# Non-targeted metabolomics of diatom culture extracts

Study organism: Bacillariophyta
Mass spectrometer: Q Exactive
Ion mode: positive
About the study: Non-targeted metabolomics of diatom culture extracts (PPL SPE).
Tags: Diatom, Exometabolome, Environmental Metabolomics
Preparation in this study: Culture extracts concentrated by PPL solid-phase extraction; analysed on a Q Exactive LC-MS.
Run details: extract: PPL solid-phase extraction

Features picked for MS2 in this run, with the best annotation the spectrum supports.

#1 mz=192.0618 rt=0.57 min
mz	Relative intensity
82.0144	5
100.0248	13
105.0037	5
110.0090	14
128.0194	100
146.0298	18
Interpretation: No annotation.

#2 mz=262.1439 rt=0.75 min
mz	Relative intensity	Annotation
164.1436	1	C11H18N+ (loss of C4H2O3)
172.1124	1	C12H14N+ (loss of C3H6O3)
176.1071	1	C11H14NO+ (loss of C4H6O2)
200.1435	1	C14H18N+ (loss of CH2O3)
202.1229	1	C13H16NO+ (loss of C2H4O2)
216.1023	1	C13H14NO2+ (loss of C2H6O)
216.1383	2	C14H18NO+ (loss of CH2O2)
220.1337	1	C13H18NO2+ (loss of C2H2O)
244.1330	2	C15H18NO2+ (loss of H2O)
262.1437	100	C15H20NO3+ precursor
Interpretation: Ion formula C15H20NO3+; adduct and structure open. Confidence 1.00.

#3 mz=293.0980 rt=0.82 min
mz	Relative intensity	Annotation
86.0606	6	C4H8NO+
88.0399	5	C3H6NO2+
114.0552	7	C5H8NO2+
132.0657	64	C5H10NO3+
160.0605	100	C6H10NO4+ from *CCN(CC(=O)O)CC(=O)O
293.0995	11	C10H17N2O8+ precursor
Interpretation: EDTA, C10H16N2O8, [M+H]+, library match (level 2). SMILES O=C(O)CN(CCN(CC(=O)O)CC(=O)O)CC(=O)O. Compound class: Carboxylic acids and derivatives.

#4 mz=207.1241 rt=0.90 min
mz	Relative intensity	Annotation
81.0453	14	C4H5N2+
86.0606	1	C4H8NO+
97.0288	1
98.0605	2	C5H8NO+
101.0714	1	C4H9N2O+
107.0608	5	C6H7N2+
110.0717	15	C5H8N3+ (loss of C5H7NO)
121.0764	1	C7H9N2+ (loss of C3H6N2O)
122.0715	22	C6H8N3+ (loss of C4H7NO)
123.0793	9
124.0871	2	C6H10N3+ (loss of C4H5NO)
148.0869	4	C8H10N3+ (loss of C2H5NO)
149.0711	4	C8H9N2O+ (loss of C2H6N2)
163.0981	2	C8H11N4+ (loss of C2H4O)
164.1058	20	C8H12N4+•
165.1136	4	C8H13N4+ (loss of C2H2O)
166.0974	2	C8H12N3O+ (loss of C2H3N)
189.1138	5	C10H13N4+ (loss of H2O)
190.0976	7	C10H12N3O+ (loss of NH3)
207.1243	100	C10H15N4O+ precursor
Interpretation: Ion formula C10H15N4O+; adduct and structure open. Class: Diazines. Confidence 0.97.

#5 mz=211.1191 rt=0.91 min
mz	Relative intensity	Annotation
81.0453	12	C4H5N2+
122.0715	26	C6H8N3+ (loss of C3H7NO2)
139.0979	29	C6H11N4+ (loss of C3H4O2)
165.1135	19	C8H13N4+ (loss of CH2O2)
167.0928	100	C7H11N4O+ (loss of C2H4O)
193.1085	33	C9H13N4O+ (loss of H2O)
211.1193	82	C9H15N4O2+ precursor
Interpretation: Ion C9H15N4O2+, likely [M+H]+ of C9H14N4O2; structure open. Class: Diazines. Confidence 0.95.

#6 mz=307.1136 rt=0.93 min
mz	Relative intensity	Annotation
85.0290	5	C4H5O2+
86.0607	14	C4H8NO+
88.0399	12	C3H6NO2+
102.0554	16	C4H8NO2+
114.0553	12	C5H8NO2+
128.0707	11	C6H10NO2+
132.0657	60	C5H10NO3+
146.0813	29	C6H12NO3+
160.0605	98	C6H10NO4+
174.0762	100	C7H12NO4+
289.1183	6
Interpretation: Ion C11H19N2O8+, likely [M+H]+ of C11H18N2O8; structure open. Class: Carboxylic acids and derivatives. Confidence 0.99.
Chance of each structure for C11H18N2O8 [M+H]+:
- CC(C(=O)O)N(CCN(CC(=O)O)CC(=O)O)CC(=O)O: 0.14
- COC(=O)CN(CCN(CC(=O)O)CC(=O)O)CC(=O)O (in silico): 0.04
- CC(CN(CC(=O)O)CC(=O)O)N(CC(=O)O)CC(=O)O: 0.03
- not listed: 0.79

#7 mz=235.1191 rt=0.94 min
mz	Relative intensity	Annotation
81.0453	7	C4H5N2+
97.0653	2	C6H9O+
107.0608	1	C6H7N2+
110.0716	2	C5H8N3+
111.0448	2	C6H7O2+
113.9637	1
114.0553	6	C5H8NO2+
121.0763	2	C7H9N2+
122.0716	19	C6H8N3+
123.0798	3
138.0661	3	C6H8N3O+ (loss of C5H7NO)
148.0869	4	C8H10N3+ (loss of C3H5NO2)
163.0977	4	C8H11N4+ (loss of C3H4O2)
164.0707	2	C9H10NO2+ (loss of C2H5N3)
164.1053	3	C8H12N4+•
179.1062	1
189.1139	1	C10H13N4+ (loss of CH2O2)
190.0982	7	C10H12N3O+ (loss of CH3NO)
192.1008	1
207.1244	19	C10H15N4O+ (loss of CO)
217.1079	3
235.1204	100	C11H15N4O2+ precursor
Interpretation: Best ion formula, uncertain: C11H15N4O2+. Confidence 0.87.

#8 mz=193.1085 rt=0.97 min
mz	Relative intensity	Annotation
81.0454	19	C4H5N2+
84.0576	6
97.0289	1
110.0717	1	C5H8N3+ (loss of C4H5NO)
122.0715	26	C6H8N3+ (loss of C3H5NO)
137.0822	3	C6H9N4+ (loss of C3H4O)
139.0979	4	C6H11N4+ (loss of C3H2O)
140.0820	2	C6H10N3O+ (loss of C3H3N)
147.0475	9
161.0267	2
165.1136	7	C8H13N4+ (loss of CO)
175.0986	2	C9H11N4+ (loss of H2O)
176.0820	2	C9H10N3O+ (loss of NH3)
193.1087	100	C9H13N4O+ precursor
Interpretation: Ion formula C9H13N4O+; adduct and structure open. Confidence 0.91. Possibly an in-source product of 5.

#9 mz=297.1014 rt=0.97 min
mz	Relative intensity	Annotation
81.0454	5	C4H5N2+
122.0716	100	C6H8N3+
269.1068	7	C11H17N4O2S+ (loss of CO)
279.0970	5
297.1027	76	C12H17N4O3S+ precursor
Interpretation: Ion formula C12H17N4O3S+; adduct and structure open. Class: Diazines. Confidence 0.98.

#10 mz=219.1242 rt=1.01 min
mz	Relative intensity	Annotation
81.0453	3	C4H5N2+
98.0605	1	C5H8NO+
122.0715	10	C6H8N3+ (loss of C5H7NO)
160.0870	2	C9H10N3+ (loss of C2H5NO)
161.0710	1	C9H9N2O+ (loss of C2H6N2)
174.1028	18	C10H12N3+ (loss of CH3NO)
191.1296	3	C10H15N4+ (loss of CO)
202.0977	29	C11H12N3O+ (loss of NH3)
202.1219	2
204.1008	7
219.1252	100	C11H15N4O+ precursor
Interpretation: Ion C11H15N4O+, likely [M+H]+ of C11H14N4O; structure open. Confidence 0.82.

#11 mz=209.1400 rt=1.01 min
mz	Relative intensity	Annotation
81.0453	40	C4H5N2+
84.9601	5
87.0447	38
88.0763	11	C4H10NO+
89.0603	15
103.0395	43
103.0758	7
122.0716	61	C6H8N3+ (loss of C4H9NO)
123.0794	35
124.0872	31	C6H10N3+ (loss of C4H7NO)
138.0662	7	C6H8N3O+ (loss of C4H9N)
149.0824	6	C7H9N4+ (loss of C3H8O)
149.0958	6
163.0863	5	C9H11N2O+ (loss of CH6N2)
163.0969	19
165.1147	4	C8H13N4+ (loss of C2H4O)
181.0958	6
191.0809	16
191.1164	8
192.1137	15	C10H14N3O+ (loss of NH3)
192.1382	14	C10H16N4+•
209.1398	100	C10H17N4O+ precursor
Interpretation: Ion formula C10H17N4O+; adduct and structure open. May be an in-source fragment. Confidence 0.94.

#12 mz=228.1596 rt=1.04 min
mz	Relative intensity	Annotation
96.0814	2	C6H10N+
108.0813	1	C7H10N+
139.0763	1	C8H11O2+ (loss of C4H11NO)
164.1066	1	C10H14NO+ (loss of C2H8O2)
168.1016	1	C9H14NO2+ (loss of C3H8O)
182.0805	1
182.1170	1
192.1382	2	C12H18NO+ (loss of 2 H2O)
210.0404	1
210.0744	2
210.1133	1
210.1489	22	C12H20NO2+ (loss of H2O)
228.1594	100	C12H22NO3+ precursor
Interpretation: Ion formula C12H22NO3+; adduct and structure open. Confidence 0.98.

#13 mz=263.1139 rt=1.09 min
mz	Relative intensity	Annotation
81.0454	3	C4H5N2+
122.0716	7	C6H8N3+
123.0795	2
146.0712	2	C8H8N3+
148.0869	3	C8H10N3+
152.0818	2	C7H10N3O+
162.1026	2	C9H12N3+
164.0820	9	C8H10N3O+ (loss of C4H5NO2)
172.0869	6	C10H10N3+ (loss of C2H5NO3)
177.0658	9	C9H9N2O2+ (loss of C3H6N2O)
189.1136	20	C10H13N4+ (loss of C2H2O3)
190.0976	23	C10H12N3O+ (loss of C2H3NO2)
200.0819	6	C11H10N3O+ (loss of CH5NO2)
217.1085	43	C11H13N4O+ (loss of CH2O2)
218.0927	10	C11H12N3O2+ (loss of CH3NO)
235.1191	30	C11H15N4O2+ (loss of CO)
245.1037	46	C12H13N4O2+ (loss of H2O)
263.1134	100	C12H15N4O3+ precursor
Interpretation: Ion formula C12H15N4O3+; adduct and structure open. Confidence 1.00.

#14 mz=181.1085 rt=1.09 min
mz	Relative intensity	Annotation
81.0453	14	C4H5N2+
107.0859	2
110.0717	2	C5H8N3+ (loss of C3H5NO)
122.0715	37	C6H8N3+ (loss of C2H5NO)
123.0806	4
139.0867	5	C7H11N2O+ (loss of CH2N2)
139.0980	17	C6H11N4+ (loss of C2H2O)
140.0707	1
140.0820	2	C6H10N3O+ (loss of C2H3N)
163.0867	10
163.0972	2
164.0820	6	C8H10N3O+ (loss of NH3)
181.1085	100	C8H13N4O+ precursor
Interpretation: Ion formula C8H13N4O+; adduct and structure open. Class: Diazines. Confidence 1.00.

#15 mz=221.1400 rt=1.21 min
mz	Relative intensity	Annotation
81.0453	9	C4H5N2+
110.0717	5	C5H8N3+
112.0760	3	C6H10NO+
122.0716	14	C6H8N3+ (loss of C5H9NO)
123.0795	5
124.0872	71	C6H10N3+ (loss of C5H7NO)
164.1058	4
189.1136	4	C10H13N4+ (loss of CH4O)
203.0816	5
204.1140	3	C11H14N3O+ (loss of NH3)
221.1408	100	C11H17N4O+ precursor
Interpretation: Ion C11H17N4O+, likely [M+H]+ of C11H16N4O; structure open. Confidence 0.75.

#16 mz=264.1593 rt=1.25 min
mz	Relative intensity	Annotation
100.1126	3	C6H14N+
144.0656	65	C6H10NO3+
190.0710	9
246.1123	4
264.1595	100	C15H22NO3+ precursor
Interpretation: Ion formula C15H22NO3+; adduct and structure open. Confidence 0.94.

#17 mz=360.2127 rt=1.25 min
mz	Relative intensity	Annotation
83.0862	5	C6H11+
100.0398	4	C4H6NO2+
100.1126	50	C6H14N+
126.1279	4	C8H16N+
154.0864	13	C8H12NO2+
172.0969	19	C8H14NO3+
189.1235	3	C8H17N2O3+
225.1589	2
233.0811	2
243.1703	14	C12H23N2O3+
260.1970	6	C12H26N3O3+
261.0773	2
261.1451	4	C11H21N2O5+ (loss of C5H9NO)
279.0874	4
289.0720	2
297.0985	2
307.0832	4
325.0936	6
342.2020	7
343.1040	3
360.2139	100	C16H30N3O6+ precursor
Interpretation: Ion C16H30N3O6+, likely [M+H]+ of C16H29N3O6; structure open. Class: Carboxylic acids and derivatives. Confidence 0.93.
Chance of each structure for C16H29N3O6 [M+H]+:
- O=C(O)CCC(=O)NCCCCNCCCCNC(=O)CCC(=O)O (in silico): 0.21
- not listed: 0.79

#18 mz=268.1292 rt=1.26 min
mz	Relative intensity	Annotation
100.0398	15	C4H6NO2+
100.0762	17	C5H10NO+
100.1125	16	C6H14N+
101.0602	22	C5H9O2+
118.0866	21	C5H12NO2+
122.0715	21	C6H8N3+
123.0555	100	C6H7N2O+
123.0744	18
140.0819	63	C6H10N3O+
141.0659	13	C6H9N2O2+
164.0706	58	C9H10NO2+
208.1328	10
210.1431	9
222.1246	50	C11H16N3O2+ (loss of CH2O2)
223.1076	19	C11H15N2O3+ (loss of CH3NO)
238.1379	14
240.1342	17	C11H18N3O3+ (loss of CO)
240.1539	11
250.0713	13
250.1093	13
250.1161	12
250.1431	16
Interpretation: Ion C12H18N3O4+, likely [M+H]+ of C12H17N3O4; structure open. Confidence 0.83.

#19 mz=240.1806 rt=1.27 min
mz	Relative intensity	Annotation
89.0603	44	C4H9O2+
103.0394	4	C4H7O3+
107.0708	5	C4H11O3+
133.0861	30
151.0967	4	C6H15O4+ (loss of C4H11NO)
177.1124	7	C8H17O4+ (loss of C2H9NO)
195.1229	100	C8H19O5+ (loss of C2H7N)
222.0756	5
222.1484	5
Interpretation: Ion C10H26NO5+, likely [M+NH4]+ of C10H22O5; structure open. Class: Organooxygen compounds. Confidence 0.94.
Chance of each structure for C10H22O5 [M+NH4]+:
- 3,6,9,12-Tetraoxatetradecan-1-ol, CCOCCOCCOCCOCCO: 0.43
- not listed: 0.57

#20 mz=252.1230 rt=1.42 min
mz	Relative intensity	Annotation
79.0548	1	C6H7+
83.0497	3	C5H7O+
100.1126	3	C6H14N+
101.0602	2	C5H9O2+
104.1076	2	C5H14NO+
107.0496	2	C7H7O+
111.0444	9	C6H7O2+
122.0717	2
124.0759	19	C7H10NO+
162.0913	1	C10H12NO+ (loss of C3H6O3)
190.0865	3	C11H12NO2+ (loss of C2H6O2)
192.1012	2
193.1095	4	C11H15NO2+•
206.0808	3
206.1163	3
208.0953	2
220.1284	3
234.0402	2
234.0760	6
234.1123	26	C13H16NO3+ (loss of H2O)
234.1465	4
252.1230	100	C13H18NO4+ precursor
Interpretation: Ion formula C13H18NO4+; adduct and structure open. Confidence 1.00.

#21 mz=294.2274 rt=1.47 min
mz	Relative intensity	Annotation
83.0861	7	C6H11+
100.1125	100	C6H14N+
Interpretation: Ion C14H32NO5+, likely [M+H]+ of C14H31NO5; structure open. Class: Organooxygen compounds. Confidence 0.99.
Chance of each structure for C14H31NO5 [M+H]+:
- NCCCCCCOCCOCCOCCOCCO (in silico): 0.14
- not listed: 0.86

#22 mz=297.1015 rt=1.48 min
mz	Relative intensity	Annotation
81.0454	5	C4H5N2+
122.0715	100	C6H8N3+
188.1183	5	C11H14N3+
251.1003	5
269.1067	7	C11H17N4O2S+ (loss of CO)
279.0966	10
279.1336	7
297.1019	86	C12H17N4O3S+ precursor
Interpretation: Ion formula C12H17N4O3S+; adduct and structure open. Class: Diazines. Confidence 0.98.

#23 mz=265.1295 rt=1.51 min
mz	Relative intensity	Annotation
99.0445	8	C5H7O2+
122.0715	12	C6H8N3+
139.0979	15	C6H11N4+
167.0928	100	C7H11N4O+ (loss of C5H6O2)
265.1262	27
Interpretation: Ion formula C12H17N4O3+; adduct and structure open. Confidence 1.00.

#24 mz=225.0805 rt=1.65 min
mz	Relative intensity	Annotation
113.0171	4	C4H5N2S+
122.0715	34	C6H8N3+
139.0324	5	C6H7N2S+ (loss of C3H6N2O)
154.0433	73	C6H8N3S+ (loss of C3H5NO)
156.0590	4	C6H10N3S+ (loss of C3H3NO)
163.0979	7	C8H11N4+ (loss of CH2OS)
184.0539	4	C7H10N3OS+ (loss of C2H3N)
197.0856	100	C8H13N4S+ (loss of CO)
207.1132	4
225.0805	100	C9H13N4OS+ precursor
Interpretation: Ion C9H13N4OS+, likely [M+H]+ of C9H12N4OS; structure open. Confidence 0.86.

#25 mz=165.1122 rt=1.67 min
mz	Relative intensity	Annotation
89.0603	100	C4H9O2+ (loss of C3H8O2)
101.0077	5
103.0758	18	C5H11O2+ (loss of C2H6O2)
107.0708	18	C4H11O3+ (loss of C3H6O)
110.0128	10
119.0859	5
147.0799	4
Interpretation: Ion C7H17O4+, likely [M+H]+ of C7H16O4; structure open. Class: Organooxygen compounds. Confidence 0.98.
